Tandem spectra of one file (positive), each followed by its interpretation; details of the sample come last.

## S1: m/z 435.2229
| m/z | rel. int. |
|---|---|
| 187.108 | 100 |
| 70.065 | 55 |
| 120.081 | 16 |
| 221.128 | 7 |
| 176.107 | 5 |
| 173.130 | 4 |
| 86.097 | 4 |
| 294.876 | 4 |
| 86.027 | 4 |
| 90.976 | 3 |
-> Ion C21H31N4O6+, likely [M+H]+ of C21H30N4O6; structure open. tR 81 s.
Possible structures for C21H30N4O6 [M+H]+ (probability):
- CC(NC(=O)C1CCCN1C(=O)C(Cc1ccccc1)NC(=O)C(N)C(C)O)C(=O)O (in silico), p=11%
- CC(NC(=O)C1CCCN1C(=O)C(NC(=O)C(N)Cc1ccccc1)C(C)O)C(=O)O (in silico), p=5%
- other, p=84%
Fragment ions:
- 70.065 C4H8N+
- 120.081 C8H10N+
- 176.107 C11H14NO+
- 187.108 C8H15N2O3+
- 221.128 C12H17N2O2+

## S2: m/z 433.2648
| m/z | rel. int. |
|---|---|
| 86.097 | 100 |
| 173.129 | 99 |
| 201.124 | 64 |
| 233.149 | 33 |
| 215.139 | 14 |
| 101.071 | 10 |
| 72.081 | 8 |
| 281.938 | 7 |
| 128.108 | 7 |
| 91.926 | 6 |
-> Ion C19H37N4O7+, likely [M+H]+ of C19H36N4O7; structure open. tR 81 s.
Possible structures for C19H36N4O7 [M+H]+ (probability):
- CC(C)CC(NC(=O)C(NC(=O)C(N)C(C)O)C(C)C)C(=O)NC(C(=O)O)C(C)O (in silico), p=8%
- CCC(C)C(NC(=O)C(NC(=O)C(N)C(C)O)C(C)C)C(=O)NC(C(=O)O)C(C)O (in silico), p=3%
- other, p=89%
Fragment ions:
- 72.081 C4H10N+
- 86.097 C5H12N+
- 101.071 C4H9N2O+
- 128.108 C7H14NO+
- 173.129 C8H17N2O2+
- 201.124 C9H17N2O3+
- 215.139 C10H19N2O3+
- 233.149 C10H21N2O4+

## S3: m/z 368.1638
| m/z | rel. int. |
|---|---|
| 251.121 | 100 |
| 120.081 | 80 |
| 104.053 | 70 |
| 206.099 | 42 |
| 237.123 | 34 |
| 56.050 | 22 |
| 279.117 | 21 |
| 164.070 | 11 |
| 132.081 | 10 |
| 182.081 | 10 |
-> Ion C17H26N3O4S+, likely [M+H]+ of C17H25N3O4S; structure open. tR 138 s.
Possible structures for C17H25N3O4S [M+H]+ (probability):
- Met-Phe-Ala, CSCCC(N)C(=O)NC(Cc1ccccc1)C(=O)NC(C)C(=O)O, p=47%
- other, p=53%
Fragment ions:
- 56.050 C3H6N+
- 104.053 C4H10NS+
- 120.081 C8H10N+
- 132.081 C9H10N+
- 164.070 C9H10NO2+
- 182.081 C9H12NO3+
- 206.099 C12H16NS+
- 237.123 C12H17N2O3+
- 251.121 C13H19N2OS+
- 279.117 C14H19N2O2S+ (C3H7NO2 lost)

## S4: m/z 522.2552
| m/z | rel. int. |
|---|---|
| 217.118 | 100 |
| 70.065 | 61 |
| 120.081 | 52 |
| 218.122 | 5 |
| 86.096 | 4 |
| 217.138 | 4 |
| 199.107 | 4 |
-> The ion is C24H36N5O8+. tR 145 s.
Fragment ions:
- 70.065 C4H8N+
- 86.096 C5H12N+
- 120.081 C8H10N+
- 217.118 C9H17N2O4+

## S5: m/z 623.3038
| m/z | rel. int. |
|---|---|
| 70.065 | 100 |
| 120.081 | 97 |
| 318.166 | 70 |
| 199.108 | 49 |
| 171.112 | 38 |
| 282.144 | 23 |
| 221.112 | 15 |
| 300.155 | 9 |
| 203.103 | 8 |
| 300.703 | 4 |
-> The ion is C28H43N6O10+. tR 147 s.
Fragment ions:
- 70.065 C4H8N+
- 120.081 C8H10N+
- 171.112 C8H15N2O2+
- 199.108 C9H15N2O3+
- 203.103 C8H15N2O4+
- 221.112 C8H17N2O5+
- 300.155 C13H22N3O5+
- 318.166 C13H24N3O6+

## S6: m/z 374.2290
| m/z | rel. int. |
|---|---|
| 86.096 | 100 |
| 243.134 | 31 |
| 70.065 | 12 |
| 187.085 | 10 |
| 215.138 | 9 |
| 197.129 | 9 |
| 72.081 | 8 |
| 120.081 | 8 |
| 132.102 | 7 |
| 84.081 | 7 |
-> Ion C17H32N3O6+, likely [M+H]+ of C17H31N3O6; structure open. tR 165 s.
Fragment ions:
- 70.065 C4H8N+
- 72.081 C4H10N+
- 84.081 C5H10N+
- 86.096 C5H12N+
- 120.081 C8H10N+
- 132.102 C6H14NO2+
- 197.129 C10H17N2O2+
- 215.138 C10H19N2O3+
- 243.134 C11H19N2O4+

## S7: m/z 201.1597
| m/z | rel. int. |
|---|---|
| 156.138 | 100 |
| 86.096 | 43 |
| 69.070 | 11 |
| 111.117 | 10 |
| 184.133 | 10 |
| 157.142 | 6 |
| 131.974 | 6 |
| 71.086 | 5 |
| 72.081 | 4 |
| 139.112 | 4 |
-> The ion is C10H21N2O2+. tR 165 s.
Fragment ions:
- 69.070 C5H9+
- 71.086 C5H11+
- 72.081 C4H10N+
- 86.096 C5H12N+
- 111.117 C8H15+ (C2H6N2O2 lost)
- 156.138 C9H18NO+ (CH3NO lost)
- 184.133 C10H18NO2+ (NH3 lost)

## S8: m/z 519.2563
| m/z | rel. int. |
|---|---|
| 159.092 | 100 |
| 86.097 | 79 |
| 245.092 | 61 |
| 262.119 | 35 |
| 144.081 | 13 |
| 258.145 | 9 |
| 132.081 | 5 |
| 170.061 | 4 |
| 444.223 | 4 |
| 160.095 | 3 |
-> Ion C24H35N6O7+, likely [M+H]+ of C24H34N6O7; structure open. tR 180 s.
Possible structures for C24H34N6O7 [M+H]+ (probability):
- CC(C)CC(NC(=O)C(CO)NC(=O)CN)C(=O)NC(Cc1c[nH]c2ccccc12)C(=O)NCC(=O)O (in silico), p=17%
- other, p=83%
Fragment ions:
- 86.097 C5H12N+
- 132.081 C9H10N+
- 144.081 C10H10N+
- 159.092 C10H11N2+
- 170.061 C11H8NO+
- 245.092 C13H13N2O3+
- 258.145 C11H20N3O4+
- 262.119 C13H16N3O3+
- 444.223 C22H30N5O5+ (C2H5NO2 lost)

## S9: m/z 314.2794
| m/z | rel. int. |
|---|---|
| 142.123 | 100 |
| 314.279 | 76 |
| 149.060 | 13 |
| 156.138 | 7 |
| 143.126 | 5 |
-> C17H36N3O2+ fits the precursor and fragments; [M+H]+ of C17H35N3O2. Structure not assigned. tR 181 s.
Fragment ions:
- 142.123 C8H16NO+
- 149.060 C9H9O2+
- 156.138 C9H18NO+
- 314.279 precursor

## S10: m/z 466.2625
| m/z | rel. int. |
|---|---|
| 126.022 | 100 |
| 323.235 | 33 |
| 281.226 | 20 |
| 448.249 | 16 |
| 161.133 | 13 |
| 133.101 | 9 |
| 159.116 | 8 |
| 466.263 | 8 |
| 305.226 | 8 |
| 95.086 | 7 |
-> The ion is C25H40NO5S+. Likely class: Steroids and steroid derivatives. tR 204 s.
Fragment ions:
- 95.086 C7H11+
- 126.022 C2H8NO3S+
- 133.101 C10H13+
- 159.116 C12H15+
- 161.133 C12H17+
- 281.226 C21H29+
- 305.226 C23H29+
- 466.263 precursor

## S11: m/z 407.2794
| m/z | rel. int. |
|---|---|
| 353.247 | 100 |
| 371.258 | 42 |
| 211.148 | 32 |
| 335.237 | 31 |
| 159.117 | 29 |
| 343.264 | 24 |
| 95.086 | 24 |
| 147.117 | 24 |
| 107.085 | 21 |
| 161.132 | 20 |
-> The ion is C24H39O5+. tR 216 s.
Fragment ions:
- 95.086 C7H11+
- 107.085 C8H11+
- 147.117 C11H15+
- 159.117 C12H15+
- 161.132 C12H17+
- 211.148 C16H19+
- 335.237 C24H31O+ (H8O4 lost)
- 343.264 C23H35O2+ (CH2O2 + H2O lost)
- 353.247 C24H33O2+ (3 H2O lost)
- 371.258 C24H35O3+ (2 H2O lost)

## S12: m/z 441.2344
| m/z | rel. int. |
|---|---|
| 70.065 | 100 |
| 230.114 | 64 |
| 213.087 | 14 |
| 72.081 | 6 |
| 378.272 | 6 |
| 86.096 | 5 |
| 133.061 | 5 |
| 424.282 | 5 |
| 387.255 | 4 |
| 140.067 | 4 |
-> Ion C20H33N4O7+, likely [M+H]+ of C20H32N4O7; structure open. tR 224 s.
Fragment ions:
- 70.065 C4H8N+
- 72.081 C4H10N+
- 86.096 C5H12N+
- 133.061 C4H9N2O3+
- 213.087 C9H13N2O4+
- 230.114 C9H16N3O4+

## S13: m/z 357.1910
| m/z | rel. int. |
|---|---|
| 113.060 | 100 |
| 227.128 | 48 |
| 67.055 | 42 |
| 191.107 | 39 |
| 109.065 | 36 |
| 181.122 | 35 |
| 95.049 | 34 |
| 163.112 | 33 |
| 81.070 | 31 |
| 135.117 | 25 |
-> Ion C18H29O7+, likely [M+H]+ of C18H28O7; structure open. tR 225 s.
Fragment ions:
- 67.055 C5H7+
- 81.070 C6H9+
- 95.049 C6H7O+
- 109.065 C7H9O+
- 113.060 C6H9O2+
- 135.117 C10H15+
- 163.112 C11H15O+
- 181.122 C11H17O2+
- 191.107 C12H15O2+
- 227.128 C12H19O4+

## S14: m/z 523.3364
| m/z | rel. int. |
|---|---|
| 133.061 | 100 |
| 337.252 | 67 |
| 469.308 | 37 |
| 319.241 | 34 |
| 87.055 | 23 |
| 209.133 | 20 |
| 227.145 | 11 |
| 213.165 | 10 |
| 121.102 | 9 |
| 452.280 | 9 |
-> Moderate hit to Asn-CA, CC(CCC(=O)NC(CC(N)=O)C(=O)O)C1CCC2C3C(O)CC4CC(O)CCC4(C)C3CC(O)C12C; C28H46N2O7 as [M+H]+. The formula is firmer than the structure. tR 257 s.
Fragment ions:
- 87.055 C3H7N2O+
- 121.102 C9H13+
- 133.061 C4H9N2O3+
- 209.133 C16H17+
- 452.280 C28H38NO4+ (H9NO3 lost)
- 469.308 C28H41N2O4+ (3 H2O lost)

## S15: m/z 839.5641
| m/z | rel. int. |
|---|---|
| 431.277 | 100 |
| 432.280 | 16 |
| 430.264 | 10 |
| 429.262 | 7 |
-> The ion is C48H80NaO10+. Likely class: Steroids and steroid derivatives. tR 277 s.
Fragment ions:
- 431.277 C24H40NaO5+

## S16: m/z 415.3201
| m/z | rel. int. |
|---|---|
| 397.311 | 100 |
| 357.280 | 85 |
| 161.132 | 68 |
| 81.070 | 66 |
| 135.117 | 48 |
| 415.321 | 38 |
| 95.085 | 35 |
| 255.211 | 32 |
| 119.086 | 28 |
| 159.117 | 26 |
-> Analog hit: Methyl Deoxycholate | COC(=O)CCC(C)C1CCC2C3CCC4CC(O)CCC4(C)C3CC(O)C12C | [M+H-H2O]+ | delta +26.0157 | +C2H2. That gives C27H43O3+. The scaffold is a hypothesis. tR 310 s.
Fragment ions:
- 81.070 C6H9+
- 95.085 C7H11+
- 119.086 C9H11+
- 135.117 C10H15+
- 159.117 C12H15+
- 161.132 C12H17+
- 255.211 C19H27+
- 357.280 C24H37O2+ (C3H6O lost)
- 397.311 C27H41O2+ (H2O lost)
- 415.321 precursor

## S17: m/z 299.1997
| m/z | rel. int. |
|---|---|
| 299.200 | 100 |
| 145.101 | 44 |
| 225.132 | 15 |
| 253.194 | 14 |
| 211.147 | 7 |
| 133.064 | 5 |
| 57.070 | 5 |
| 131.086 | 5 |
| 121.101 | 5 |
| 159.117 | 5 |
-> The ion is C20H27O2+. tR 315 s.
Fragment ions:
- 57.070 C4H9+
- 121.101 C9H13+
- 131.086 C10H11+
- 133.064 C9H9O+
- 145.101 C11H13+
- 159.117 C12H15+
- 211.147 C16H19+ (C4H8O2 lost)
- 253.194 C19H25+ (CH2O2 lost)
- 299.200 precursor

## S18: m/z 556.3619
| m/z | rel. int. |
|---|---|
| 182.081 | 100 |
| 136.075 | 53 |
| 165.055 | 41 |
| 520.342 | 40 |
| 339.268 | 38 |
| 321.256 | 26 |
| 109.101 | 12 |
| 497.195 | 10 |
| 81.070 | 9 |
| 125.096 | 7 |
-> Tyr-DCA, CC(CCC(=O)NC(Cc1ccc(O)cc1)C(=O)O)C1CCC2C3CCC4CC(O)CCC4(C)C3CC(O)C12C or a close isomer (C33H49NO6, [M+H]+). Likely class: Steroids and steroid derivatives. tR 324 s.
Possible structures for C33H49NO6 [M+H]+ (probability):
- Tyr-DCA, CC(CCC(=O)NC(Cc1ccc(O)cc1)C(=O)O)C1CCC2C3CCC4CC(O)CCC4(C)C3CC(O)C12C, p=21%
- other, p=79%
Fragment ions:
- 81.070 C6H9+
- 109.101 C8H13+
- 125.096 C8H13O+
- 136.075 C8H10NO+
- 165.055 C9H9O3+
- 182.081 C9H12NO3+
- 339.268 C24H35O+
- 520.342 C33H46NO4+ (2 H2O lost)

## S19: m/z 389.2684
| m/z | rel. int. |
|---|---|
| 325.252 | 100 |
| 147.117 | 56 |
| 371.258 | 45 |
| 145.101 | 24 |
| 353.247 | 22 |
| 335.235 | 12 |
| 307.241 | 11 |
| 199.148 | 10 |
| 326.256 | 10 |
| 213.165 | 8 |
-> Level 3: related to the [M+H-H2O]+ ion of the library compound, CC(C=CC(=O)O)C1CCC2C3CCC4CC(O)CCC4(C)C3CC(O)C12C, with +O (+15.9949 Da). Ion formula C24H37O4+. Treat the relationship as a lead only. tR 330 s.
Fragment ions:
- 145.101 C11H13+
- 147.117 C11H15+
- 199.148 C15H19+
- 213.165 C16H21+
- 325.252 C23H33O+ (CH2O2 + H2O lost)
- 353.247 C24H33O2+ (2 H2O lost)
- 371.258 C24H35O3+ (H2O lost)

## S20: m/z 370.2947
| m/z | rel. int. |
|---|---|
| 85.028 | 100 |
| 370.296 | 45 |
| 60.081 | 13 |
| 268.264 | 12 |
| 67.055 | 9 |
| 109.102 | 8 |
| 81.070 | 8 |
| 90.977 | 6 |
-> The ion is C21H40NO4+. Likely class: Fatty Acyls. tR 337 s.
Fragment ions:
- 60.081 C3H10N+
- 67.055 C5H7+
- 81.070 C6H9+
- 85.028 C4H5O2+
- 109.102 C8H13+
- 268.264 C17H34NO+
- 370.296 precursor

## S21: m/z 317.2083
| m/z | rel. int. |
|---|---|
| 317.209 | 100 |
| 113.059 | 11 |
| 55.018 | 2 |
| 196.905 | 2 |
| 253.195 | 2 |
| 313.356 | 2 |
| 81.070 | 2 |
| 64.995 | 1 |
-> The ion is C18H30NaO3+. This ion alone may not settle the call. tR 387 s.
Fragment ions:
- 55.018 C3H3O+
- 81.070 C6H9+
- 113.059 C6H9O2+
- 317.209 precursor

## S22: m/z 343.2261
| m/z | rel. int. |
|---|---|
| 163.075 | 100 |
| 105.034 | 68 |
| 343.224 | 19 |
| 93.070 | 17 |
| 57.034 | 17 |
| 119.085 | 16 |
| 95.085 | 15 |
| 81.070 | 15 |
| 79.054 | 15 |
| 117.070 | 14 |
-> The ion is C22H31O3+. tR 390 s.
Fragment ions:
- 57.034 C3H5O+
- 79.054 C6H7+
- 81.070 C6H9+
- 93.070 C7H9+
- 95.085 C7H11+
- 105.034 C7H5O+
- 117.070 C9H9+
- 119.085 C9H11+
- 163.075 C10H11O2+
- 343.224 precursor

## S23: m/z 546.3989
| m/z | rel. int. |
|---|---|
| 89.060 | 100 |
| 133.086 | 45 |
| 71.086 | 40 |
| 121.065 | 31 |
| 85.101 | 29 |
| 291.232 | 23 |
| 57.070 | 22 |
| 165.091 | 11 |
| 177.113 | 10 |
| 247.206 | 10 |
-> Ion C29H56NO8+, likely [M+NH4]+ of C29H52O8; structure open. tR 409 s.
Possible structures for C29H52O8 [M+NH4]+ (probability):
- CCCCCCCCCc1ccc(OCCOCCOCCOCCOCCOCCOCCO)cc1, p=49%
- CCCCCCC(C)(C)c1ccc(OCCOCCOCCOCCOCCOCCOCCO)cc1, p=6%
- CCC(C)CCC(CC)c1ccc(OCCOCCOCCOCCOCCOCCOCCO)cc1, p=5%
- CC(C)CCCCCCc1ccc(OCCOCCOCCOCCOCCOCCOCCO)cc1, p=3%
- other, p=37%
Fragment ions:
- 57.070 C4H9+
- 71.086 C5H11+
- 85.101 C6H13+
- 121.065 C8H9O+
- 165.091 C10H13O2+
- 247.206 C17H27O+
- 291.232 C19H31O2+

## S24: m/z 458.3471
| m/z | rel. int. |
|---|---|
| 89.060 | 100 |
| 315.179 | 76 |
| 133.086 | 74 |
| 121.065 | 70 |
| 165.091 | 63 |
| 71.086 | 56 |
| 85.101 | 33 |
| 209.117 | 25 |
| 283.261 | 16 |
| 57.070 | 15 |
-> The ion is C25H48NO6+. tR 411 s.
Fragment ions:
- 57.070 C4H9+
- 71.086 C5H11+
- 85.101 C6H13+
- 121.065 C8H9O+
- 165.091 C10H13O2+
- 209.117 C12H17O3+
- 315.179 C16H27O6+

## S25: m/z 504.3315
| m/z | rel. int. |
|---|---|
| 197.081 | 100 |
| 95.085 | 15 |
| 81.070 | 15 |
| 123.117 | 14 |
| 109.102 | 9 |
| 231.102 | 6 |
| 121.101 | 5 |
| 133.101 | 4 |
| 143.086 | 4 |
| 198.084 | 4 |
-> The ion is C29H46NO6+. tR 458 s.
Fragment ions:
- 81.070 C6H9+
- 95.085 C7H11+
- 109.102 C8H13+
- 121.101 C9H13+
- 123.117 C9H15+
- 133.101 C10H13+
- 197.081 C10H13O4+
- 231.102 C14H15O3+

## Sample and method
Organism or sample type: Mus musculus
MS platform: Q Exactive
Preparation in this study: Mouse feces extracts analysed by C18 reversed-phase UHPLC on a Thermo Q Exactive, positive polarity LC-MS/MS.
Sample: medium: high-fat diet; material: feces; genotype: Fpr1 knockout
Project: SEED - Fpr1
